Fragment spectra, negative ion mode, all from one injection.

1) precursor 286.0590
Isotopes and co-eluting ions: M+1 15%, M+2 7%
strong (>30%): 124.006 166.016
medium (5-30%): 79.956 80.964 [HO3S-]
weak (<5%): 136.006
C8H16NO8S-; most likely C8H17NO8S as [M-H]-. No structure assigned. Confidence 0.95. tR 7.8 min. Energy setting: 35.

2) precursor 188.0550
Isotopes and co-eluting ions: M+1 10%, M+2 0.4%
strong (>30%): 59.012 [C2H3O2- acetate or sugar cross-ring ion] 100.075 [C5H10NO- (C2O4 lost)] 102.054 [C4H8NO2- (C3H2O3 lost)] 128.034 [C5H6NO3- (C2H4O2 lost)] 144.065
medium (5-30%): 58.028 [C2H4NO-] 87.007 126.055 [C6H8NO2- (CH2O3 lost)] 146.044 170.044 [C7H8NO4- (H2O lost)] 188.055 [C7H10NO5- (precursor)]
weak (<5%): 83.049 84.044 [C4H6NO-] 100.039 [C4H6NO2- (C3H4O3 lost)] 103.051 103.058 118.003 127.038 129.030 129.039
N-acetyl-dl-glutamic acid, C7H11NO5, [M-H]-, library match (level 2). SMILES CC(=O)NC(CCC(=O)O)C(=O)O Regioisomers cannot be ruled out by MS2. tR 7.8 min. Energy setting: 35.

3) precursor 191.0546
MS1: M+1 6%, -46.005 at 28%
strong (>30%): 173.044 [C7H9O5- (H2O lost)]
medium (5-30%): 85.028 [C4H5O2-] 87.007 [C3H3O3-] 111.044 [C6H7O2- (CH4O4 lost)] 129.054 [C6H9O3- (CH2O3 lost)] 145.049 155.033
weak (<5%): 57.033 59.012 104.061 105.064 111.007 127.039 131.044 174.047 191.053
Ion formula probably C7H11O6-. Confidence 0.72. tR 7.8 min. Energy setting: 35.

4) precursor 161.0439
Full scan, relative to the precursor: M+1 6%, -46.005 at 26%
strong (>30%): 57.033 [C3H5O-] 99.044 [C5H7O2- (CH2O3 lost)] 101.023 [C4H5O3- (C2H4O2 lost)] 161.044 [C6H9O5- (precursor)]
medium (5-30%): 59.012 [C2H3O2- acetate or sugar cross-ring ion] 65.997
weak (<5%): 73.028 75.007 85.028 90.008 100.047 133.014 143.033
[M-H]- of Meglutol (C6H10O5); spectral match. CC(O)(CC(=O)O)CC(=O)O Stereochemistry is not determined. tR 7.8 min. Energy setting: 35.

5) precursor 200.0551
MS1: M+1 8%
strong (>30%): 70.028 [C3H4NO-] 112.075 [C6H10NO- (C2O4 lost)] 138.054
medium (5-30%): 68.013 [C3H2NO-] 82.028 [C4H4NO-] 94.028 [C5H4NO-] 100.039 [C4H6NO2-] 110.060 [C6H8NO- (C2H2O4 lost)] 156.065 [C7H10NO3- (CO2 lost)] 182.044 [C8H8NO4- (H2O lost)]
weak (<5%): 59.012 85.028 94.065 [C6H8N-] 96.044 102.008 112.039 113.059 117.008 118.004 173.009 173.993 181.998 183.001 200.054
C8H10NO5-; most likely C8H11NO5 as [M-H]-. No structure assigned. Confidence 0.96. tR 8.0 min. Energy setting: 35.
Structure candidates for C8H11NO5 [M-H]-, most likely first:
  2-(prop-2-enoylamino)pentanedioic acid, C=CC(=O)NC(CCC(=O)O)C(=O)O 35%
  4-(3-carboxypropylamino)-4-oxobut-2-enoic acid, O=C(O)C=CC(=O)NCCCC(=O)O 4%
  something else 61%

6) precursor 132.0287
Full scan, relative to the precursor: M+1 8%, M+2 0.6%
strong (>30%): 88.039 [C3H6NO2- (CO2 lost)] 132.029 [C4H6NO4- (precursor)]
medium (5-30%): 71.012 [C3H3O2- (CH3NO2 lost)] 114.018 [C4H4NO3- (H2O lost)] 115.002 [C4H3O4- (NH3 lost)]
weak (<5%): 89.036 89.042
Level 3: related to the [M-H]- ion of N-methyl-d-aspartic acid, CNC(CC(=O)O)C(=O)O, with -CH2 (-14.0157 Da). Formula C4H7NO4, [M-H]-. Reads as one CH2 fewer (demethylated form or lower homolog). tR 8.1 min. Energy setting: 35.

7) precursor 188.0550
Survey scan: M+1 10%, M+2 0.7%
strong (>30%): 59.012 [C2H3O2- acetate or sugar cross-ring ion] 102.055 [C4H8NO2- (C3H2O3 lost)] 128.034 [C5H6NO3- (C2H4O2 lost)] 144.065 [C6H10NO3- (CO2 lost)] 188.055 [C7H10NO5- (precursor)]
medium (5-30%): 58.028 [C2H4NO-] 87.007 100.075 [C5H10NO- (C2O4 lost)] 118.003 126.055 [C6H8NO2- (CH2O3 lost)] 146.044 170.044 [C7H8NO4- (H2O lost)]
weak (<5%): 84.044 [C4H6NO-] 100.039 [C4H6NO2- (C3H4O3 lost)] 103.051 129.030 161.009
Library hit: N-acetyl-dl-glutamic acid; C7H11NO5; [M-H]-; CC(=O)NC(CCC(=O)O)C(=O)O. No standard was run, so an isomer is possible. tR 8.2 min. Energy setting: 35.

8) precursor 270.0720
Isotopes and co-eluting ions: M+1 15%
strong (>30%): 100.002 [C3H2NO3-] 128.034 [C5H6NO3-] 169.060 208.071 [C9H10N3O3- (CH2O3 lost)]
medium (5-30%): 74.023 [C2H4NO2-] 82.028 [C4H4NO-] 84.044 [C4H6NO-] 97.039 [C4H5N2O-] 107.060 [C6H7N2-] 125.071 [C6H9N2O-] 138.066 151.050 164.081 182.011 [C7H4NO5- (C3H8N2O lost)] 198.041 [C8H8NO5- (C2H4N2O lost)] 252.061 [C10H10N3O5- (H2O lost)]
weak (<5%): 78.958 99.055 109.039 123.055 137.071 181.014 182.092 183.076 190.061 199.025 226.083 [C9H12N3O4- (CO2 lost)]
Ion C10H12N3O6-; neutral C10H13N3O6, RDBE 6; structure open. tR 8.2 min. Energy setting: 35.

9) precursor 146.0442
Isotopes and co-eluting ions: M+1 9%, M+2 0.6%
strong (>30%): 102.055 [C4H8NO2- (CO2 lost)] 128.034 [C5H6NO3- (H2O lost)] 146.044 [C5H8NO4- (precursor)]
medium (5-30%): 85.028 [C4H5O2- (CH3NO2 lost)] 87.007 [C3H3O3- (C2H5NO lost)]
weak (<5%): 103.051 103.058
glutamic acid, NC(CCC(=O)O)C(=O)O; C5H9NO4, [M-H]-. No standard was run. Confidence 0.95. tR 8.2 min. Energy setting: 35.
Structure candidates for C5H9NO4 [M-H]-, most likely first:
  glutamic acid, NC(CCC(=O)O)C(=O)O 95%
  something else 5%

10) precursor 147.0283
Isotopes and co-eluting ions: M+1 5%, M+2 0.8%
strong (>30%): 85.028 [C4H5O2- (CH2O3 lost)] 87.007 [C3H3O3- (C2H4O2 lost)] 147.028 [C5H7O5- (precursor)]
medium (5-30%): 57.033 [C3H5O- (C2H2O4 lost)] 101.023 [C4H5O3- (CH2O2 lost)] 103.039 [C4H7O3- (CO2 lost)] 129.018 [C5H5O4- (H2O lost)]
weak (<5%): 59.012 [C2H3O2- acetate or sugar cross-ring ion] 103.058
[M-H]-, C5H8O5, CC(O)(CC(=O)O)C(=O)O, Citramalic acid [level 2]. tR 8.3 min. Energy setting: 35.

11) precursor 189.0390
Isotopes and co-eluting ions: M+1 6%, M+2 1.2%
strong (>30%): 83.049 [C5H7O-] 87.007 [C3H3O3-]
medium (5-30%): 59.012 [C2H3O2-] 68.997 [C3HO2-] 145.049 [C6H9O4- (CO2 lost)] 189.039 [C7H9O6- (precursor)]
weak (<5%): 57.033 72.991 73.028 84.052 99.044 101.059 127.038 [C6H7O3- (CH2O3 lost)]
Formula only (level 4): C7H10O6, [M-H]-. tR 8.3 min. Energy setting: 35.

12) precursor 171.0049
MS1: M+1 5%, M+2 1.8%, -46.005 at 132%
strong (>30%): 78.958 [O3P- (C3H8O3 lost)]
medium (5-30%): 96.968 [H2O4P- (C3H6O2 lost)] 171.005 [C3H8O6P- (precursor)]
The ion is C3H8O6P-. Confidence 0.99. tR 8.3 min. Energy setting: 35.
